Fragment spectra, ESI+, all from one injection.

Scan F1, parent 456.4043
85.029 453 C4H5O2+
86.034 24
144.100 97
369.203 18
397.332 141 C24H45O4+ (C3H9N lost)
398.333 43
456.405 999 C27H54NO4+ precursor
Assignment: The ion is C27H54NO4+. Class: Fatty Acyls. Observed at 520 s.

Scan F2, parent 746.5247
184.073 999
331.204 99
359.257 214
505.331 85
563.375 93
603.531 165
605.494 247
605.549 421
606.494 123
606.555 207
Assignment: Unassigned. Observed at 594 s.

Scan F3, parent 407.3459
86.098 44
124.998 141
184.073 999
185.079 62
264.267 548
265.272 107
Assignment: No confident match or formula. Observed at 597 s.

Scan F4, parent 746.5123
119.086 73 C9H11+
121.101 71 C9H13+
133.101 92 C10H13+
184.073 79 C5H15NO4P+
203.178 94
359.257 177 C23H35O3+
361.274 999 C23H37O3+
362.277 221
386.246 216 C20H37NO4P+
605.494 145 C41H65O3+
Assignment: The ion is C43H73NO7P+. Observed at 614 s.

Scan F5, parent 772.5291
149.134 54
184.073 654 C5H15NO4P+
356.295 48 C24H38NO+
361.271 75
386.244 202 C20H37NO4P+
387.290 999 C25H39O3+
388.294 288
631.510 118 C43H67O3+
632.521 58
769.494 52
Assignment: The ion is C45H75NO7P+. Class: Glycerophospholipids. Observed at 616 s.

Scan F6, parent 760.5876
184.073 999 C5H15NO4P+
185.075 67
617.514 57 C39H69O5+
618.517 28
623.503 78
756.995 387
757.493 239
758.001 89
758.493 31
760.585 47 C42H83NO8P+ precursor
Assignment: phosphatidylcholine; PC 34:1; C42H82NO8P; [M+H]+. Sum composition; the individual chains are not resolved. Observed at 617 s.

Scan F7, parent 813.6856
184.073 999 C5H15NO4P+
185.076 62
813.685 34 C47H94N2O6P+ precursor
Assignment: Ion C47H94N2O6P+, likely [M+H]+ of C47H93N2O6P; structure open. Observed at 620 s.

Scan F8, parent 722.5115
95.084 35
184.073 50 C5H15NO4P+
263.237 49 C18H31O+
306.280 59 C20H36NO+
337.274 999 C21H37O3+
338.278 232
386.245 122 C20H37NO4P+
460.279 46
581.491 100
582.495 57
Assignment: The ion is C41H73NO7P+. Class: Glycerophospholipids. Observed at 623 s.

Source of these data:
Source given for the study: food metagenome
Instrument: maXis
Method: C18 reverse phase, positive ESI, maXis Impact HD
Extract: ethanol-water
Material: food
Study: GFOP - Food - Plate1-26;28
